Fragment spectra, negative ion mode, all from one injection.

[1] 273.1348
57.035 22 C3H5O-
59.014 62 C2H3O2-
73.029 13 C3H5O2-
87.009 88 C3H3O3-
87.045 7 C4H7O2-
97.066 12 C6H9O-
99.045 14 C5H7O2-
112.986 9
113.061 8 C6H9O2-
127.041 12 C6H7O3-
157.051 11 C7H9O4-
169.088 17 C9H13O3-
185.082 14 C9H13O4- loss of C4H8O2
202.215 7
213.077 47 C10H13O5- loss of C3H8O
214.985 20
219.997 7
273.134 100 C13H21O6- precursor
Best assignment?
Composition C13H21O6-; not identified further. RT = 11.3 min Energy setting: 28.

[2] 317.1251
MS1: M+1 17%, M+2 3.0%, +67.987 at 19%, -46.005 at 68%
57.035 40 C3H5O-
59.014 39 C2H3O2-
87.009 67 C3H3O3-
87.045 32 C4H7O2-
99.045 49 C5H7O2-
112.986 32
143.071 28 C7H11O3-
217.032 36
253.107 22
271.118 100 C13H19O6- loss of CH2O2
317.125 77 C14H21O8- precursor
Which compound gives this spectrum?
Composition C14H21O8-; not identified further. RT = 11.3 min Energy setting: 28.

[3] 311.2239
58.980 7
183.014 7
223.171 7 C14H23O2- loss of C4H8O2
223.207 9 C15H27O- loss of C3H4O3
267.197 10 C16H27O3- loss of C2H4O
267.231 8
293.213 22 C18H29O3- loss of H2O
300.975 7
311.224 100 C18H31O4- precursor
What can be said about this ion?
C18H31O4-; most likely C18H32O4 as [M-H]-. No structure assigned. RT = 11.3 min Energy setting: 28.

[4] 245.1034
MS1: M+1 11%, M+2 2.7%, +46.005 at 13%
57.035 7 C3H5O-
59.014 35 C2H3O2-
73.029 9 C3H5O2-
87.009 100 C3H3O3-
97.066 15 C6H9O-
139.076 7 C8H11O2-
141.964 7
143.072 12 C7H11O3-
169.932 6
180.990 12
183.103 27 C10H15O3- loss of CH2O3
185.082 38 C9H13O4- loss of C2H4O2
201.113 12 C10H17O4- loss of CO2
245.103 93 C11H17O6- precursor
What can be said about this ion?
Composition C11H17O6-; not identified further. RT = 11.4 min Energy setting: 28.

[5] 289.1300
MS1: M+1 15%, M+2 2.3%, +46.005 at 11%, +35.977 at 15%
57.035 56 C3H5O-
59.014 61 C2H3O2-
73.029 26 C3H5O2-
87.009 73 C3H3O3-
87.045 18 C4H7O2-
95.050 18 C6H7O-
97.029 21 C5H5O2-
97.066 36 C6H9O-
99.045 20 C5H7O2-
139.902 16
175.063 18
185.082 36 C9H13O4-
211.845 19
289.129 100 C13H21O7- precursor
What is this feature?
Best ion formula, uncertain: C13H21O7-. RT = 11.4 min Energy setting: 28.

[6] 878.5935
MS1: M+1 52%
61.988 7
92.928 12
168.040 7
214.778 19
283.268 58
300.960 13
327.234 28 C22H31O2-
342.679 6
818.569 100 C47H81NO8P- loss of C2H4O2
819.577 13 C47H82NO8P-•
878.586 13 C49H85NO10P- precursor
Best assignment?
C49H85NO10P-; most likely C48H84NO8P as [M+HCOO]-. No structure assigned. Class: Glycerophospholipids. RT = 11.4 min Energy setting: 28.

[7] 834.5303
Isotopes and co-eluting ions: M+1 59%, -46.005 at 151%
78.959 32 O3P-
143.844 6
152.996 40 C3H6O5P-
283.265 100 C18H35O2-
300.951 21
303.236 11
315.745 7
327.232 10
356.979 6
419.260 11 C28H35O3-
512.347 6
530.854 6
747.499 17 C43H72O8P- loss of C3H5NO2
766.532 9
834.530 47 C46H77NO10P- precursor
What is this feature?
Fragments are those of a phosphatidylserine. Mass fits PS 18:0_22:6, C46H78NO10P, as [M-H]-. Chain lengths come from the fragments; sn-positions and double-bond positions are open. RT = 11.4 min Energy setting: 28.

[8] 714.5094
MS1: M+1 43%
56.932 4
61.988 5
113.902 4
140.011 4
183.082 4
217.230 6
255.233 34 C16H31O2-
274.193 4
279.233 100 C18H31O2-
280.237 5
457.378 4
714.508 36 C39H73NO8P- precursor
Best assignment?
[M-H]- of PE 16:0_18:2, C39H74NO8P (rule-based lipid annotation). RT = 11.4 min Energy setting: 28.

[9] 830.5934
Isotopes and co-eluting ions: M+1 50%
72.057 2
78.959 11 O3P-
85.881 2
127.989 2
138.861 2
158.945 2
168.043 13 C4H11NO4P-
255.233 5 C16H31O2-
279.233 100 C18H31O2-
280.237 9
281.248 7 C18H33O2-
283.266 38 C18H35O2-
284.269 3
300.947 6
300.987 3
307.266 2
327.232 3
495.253 2
616.314 3
623.142 2
762.515 3
770.573 45 C43H81NO8P- loss of C2H4O2
771.622 10
830.590 9 C45H85NO10P- precursor
Annotation?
Head-group and chain ions give phosphatidylcholine: PC 18:0_18:2, C44H84NO8P, [M+HCOO]-. RT = 11.4 min Energy setting: 28.

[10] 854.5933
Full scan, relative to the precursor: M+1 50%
94.926 7
168.043 9 C4H11NO4P-
168.916 5
178.986 6
199.094 5
224.069 7 C7H15NO5P-
259.243 8 C19H31-
283.265 75 C18H35O2-
300.978 19
303.233 97 C20H31O2-
304.239 8
346.307 6
683.342 6
794.571 100 C45H81NO8P- loss of C2H4O2
795.572 15
854.593 12 C47H85NO10P- precursor
Best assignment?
Head-group and chain ions give phosphatidylcholine: PC 18:0_20:4, C46H84NO8P, [M+HCOO]-. Chain lengths come from the fragments; sn-positions and double-bond positions are open. RT = 11.4 min Energy setting: 28.

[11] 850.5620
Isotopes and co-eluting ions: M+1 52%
78.959 7 O3P-
79.972 3
92.928 11
168.043 9 C4H11NO4P-
224.069 4 C7H15NO5P-
238.166 3
255.233 66 C16H31O2-
256.237 5
283.242 17
300.971 5
303.231 6
327.233 34 C22H31O2-
424.919 3
452.252 4
457.809 4
480.307 4
521.789 3
769.853 3
790.541 100 C45H77NO8P- loss of C2H4O2
791.547 22
850.552 12 C47H81NO10P- precursor
Which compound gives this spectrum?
Fragments are those of a phosphatidylcholine. Mass fits PC 16:0_22:6, C46H80NO8P, as [M+HCOO]-. Chain lengths come from the fragments; sn-positions and double-bond positions are open. RT = 11.4 min Energy setting: 28.

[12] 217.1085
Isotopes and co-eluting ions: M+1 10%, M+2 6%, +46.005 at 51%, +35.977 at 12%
57.035 30 C3H5O-
59.014 24 C2H3O2-
73.029 21 C3H5O2-
87.009 30 C3H3O3-
97.066 36 C6H9O-
101.025 15 C4H5O3-
111.045 9 C6H7O2-
111.082 14 C7H11O-
115.132 10
120.914 9
129.056 20 C6H9O3- loss of C4H8O2
155.072 11 C8H11O3- loss of C2H6O2
155.109 15 C9H15O2- loss of CH2O3
157.086 9
160.934 9
173.082 10 C8H13O4- loss of C2H4O
184.858 27
217.109 100 C10H17O5- precursor
Which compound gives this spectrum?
Composition C10H17O5-; not identified further. RT = 11.4 min Energy setting: 28.

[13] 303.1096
57.035 57 C3H5O-
59.014 79 C2H3O2-
73.029 36 C3H5O2-
86.911 28
87.009 81 C3H3O3-
97.066 36 C6H9O-
99.045 28 C5H7O2-
112.986 30
152.941 27
195.103 46 C11H15O3-
217.233 35
257.102 77
259.243 63
292.833 26
300.970 31
303.109 100 C13H19O8- precursor
Which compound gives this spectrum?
Composition C13H19O8-; not identified further. Another ion of the same compound would help confirm this. RT = 11.4 min Energy setting: 28.

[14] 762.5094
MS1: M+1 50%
59.014 5 C2H3O2-
78.959 7 O3P-
140.012 13 C2H7NO4P-
191.001 2
196.038 12 C5H11NO5P-
229.196 5 C17H25-
233.079 2
255.203 5
255.233 100 C16H31O2-
256.237 4
283.244 22 C21H31-
300.947 5
300.986 5
327.234 59 C22H31O2-
328.237 4
452.278 6 C21H43NO7P-
551.733 2
762.509 79 C43H73NO8P- precursor
Which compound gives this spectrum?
Head-group and chain ions give phosphatidylethanolamine: PE 16:0_22:6, C43H74NO8P, [M-H]-. RT = 11.4 min Energy setting: 28.

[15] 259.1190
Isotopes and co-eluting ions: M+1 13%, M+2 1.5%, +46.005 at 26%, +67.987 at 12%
57.035 21 C3H5O-
59.014 46 C2H3O2-
73.029 13 C3H5O2-
76.046 6
85.030 9 C4H5O2-
87.009 67 C3H3O3-
99.046 15
143.072 14
155.108 11 C9H15O2-
161.986 7
199.098 8 C10H15O4- loss of C2H4O2
259.118 100 C12H19O6- precursor
Which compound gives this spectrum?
Level 3: related to the [M-H]- ion of Ascorbic acid, O=C1OC(C(O)CO)C(O)=C1O, with +C6H12 (+84.0939 Da). That gives C12H20O6 ([M-H]-). Treat the relationship as a lead only. RT = 11.5 min Energy setting: 28.

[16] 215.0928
57.035 11 C3H5O-
59.014 28 C2H3O2-
69.034 5 C4H5O-
71.013 9 C3H3O2-
73.029 12 C3H5O2-
77.112 5
80.965 12
85.030 5 C4H5O2-
87.009 10 C3H3O3-
97.066 9 C6H9O-
99.009 8 C4H3O3-
106.981 28
109.066 6 C7H9O-
111.046 8 C6H7O2-
111.082 7 C7H11O-
113.061 11 C6H9O2-
120.913 5
125.097 18 C8H13O- loss of C2H2O4
127.077 5 C7H11O2- loss of C3H4O3
153.093 22 C9H13O2- loss of CH2O3
153.128 19
153.927 6
157.051 5 C7H9O4- loss of C3H6O
169.159 5
171.103 67 C9H15O3- loss of CO2
182.860 39
197.118 22
215.092 100 C10H15O5- precursor
Annotation?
Composition C10H15O5-; not identified further. RT = 11.5 min Energy setting: 28.

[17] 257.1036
57.035 31 C3H5O-
59.014 43 C2H3O2-
73.029 23 C3H5O2-
87.009 63 C3H3O3-
97.067 21 C6H9O-
111.046 15 C6H7O2-
115.041 19 C5H7O3-
135.082 14 C9H11O-
137.061 30 C8H9O2-
139.077 15 C8H11O2-
151.113 14 C10H15O-
153.093 39 C9H13O2-
155.072 32 C8H11O3-
180.128 11
195.103 18 C11H15O3- loss of CH2O3
195.176 22
197.081 16
213.114 27 C11H17O4- loss of CO2
213.149 14
215.093 13 C10H15O5- loss of C2H2O
215.813 24
239.093 16 C12H15O5- loss of H2O
239.129 12
239.166 23
257.103 100 C12H17O6- precursor
Identity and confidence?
Composition C12H17O6-; not identified further. RT = 11.5 min Energy setting: 28.

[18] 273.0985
57.035 38 C3H5O-
59.014 93 C2H3O2-
73.029 19 C3H5O2-
87.009 100 C3H3O3-
88.000 11
97.066 26 C6H9O-
99.046 17 C5H7O2-
112.986 21
143.071 12 C7H11O3-
157.052 10 C7H9O4-
169.087 15 C9H13O3-
185.081 20 C9H13O4- loss of C3H4O3
213.077 81 C10H13O5- loss of C2H4O2
213.114 10
213.150 10
273.098 98 C12H17O7- precursor
Annotation?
Composition C12H17O7-; not identified further. RT = 11.5 min Energy setting: 28.

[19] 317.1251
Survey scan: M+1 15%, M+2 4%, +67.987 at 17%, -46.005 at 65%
57.035 60 C3H5O-
59.014 50 C2H3O2-
87.009 90 C3H3O3-
97.066 31 C6H9O-
99.046 66 C5H7O2-
112.986 32
114.901 23
143.072 22 C7H11O3-
215.801 39
215.821 35
271.119 100 C13H19O6- loss of CH2O2
300.968 35
317.125 74 C14H21O8- precursor
Which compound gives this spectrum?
Composition C14H21O8-; not identified further. RT = 11.5 min Energy setting: 28.

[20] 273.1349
57.035 16 C3H5O-
59.014 79 C2H3O2-
73.029 8 C3H5O2-
87.009 75 C3H3O3-
87.045 12 C4H7O2-
97.066 16 C6H9O-
99.045 16 C5H7O2-
111.045 8 C6H7O2-
113.061 15 C6H9O2-
169.088 16 C9H13O3-
185.082 13 C9H13O4- loss of C4H8O2
211.170 8
213.077 55 C10H13O5- loss of C3H8O
213.150 7
273.134 100 C13H21O6- precursor
Best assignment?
Composition C13H21O6-; not identified further. RT = 11.5 min Energy setting: 28.

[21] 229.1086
57.035 21 C3H5O-
59.014 55 C2H3O2-
73.029 19 C3H5O2-
75.008 8
87.009 19 C3H3O3-
97.066 16 C6H9O-
99.045 13 C5H7O2-
111.082 10 C7H11O-
112.985 8
123.082 11 C8H11O-
125.061 11 C7H9O2-
125.097 28 C8H13O-
127.041 12 C6H7O3-
141.092 10 C8H13O2- loss of C3H4O3
146.993 8
167.107 15 C10H15O2- loss of CH2O3
167.144 25
169.088 23 C9H13O3- loss of C2H4O2
171.103 23 C9H15O3- loss of C2H2O2
183.139 19
185.081 12
185.118 22 C10H17O3- loss of CO2
185.155 10
211.133 31
217.241 12
219.990 9
229.108 100 C11H17O5- precursor
Annotation?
Composition C11H17O5-; not identified further. RT = 11.5 min Energy setting: 28.

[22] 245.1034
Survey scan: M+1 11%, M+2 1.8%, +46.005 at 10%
57.035 8 C3H5O-
59.014 25 C2H3O2-
71.013 7 C3H3O2-
73.029 7 C3H5O2-
85.029 5 C4H5O2-
87.009 100 C3H3O3-
113.024 5 C5H5O3-
139.076 6 C8H11O2-
143.071 16 C7H11O3-
180.989 13
183.103 23 C10H15O3- loss of CH2O3
185.082 27 C9H13O4- loss of C2H4O2
201.113 16 C10H17O4- loss of CO2
245.103 72 C11H17O6- precursor
Identity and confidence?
Composition C11H17O6-; not identified further. RT = 11.5 min Energy setting: 28.

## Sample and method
Sample origin: Mus musculus
Acquired on: Thermo Q Exactive HF hybrid Orbitrap
Medium: standard chow diet
Material: liver
Title: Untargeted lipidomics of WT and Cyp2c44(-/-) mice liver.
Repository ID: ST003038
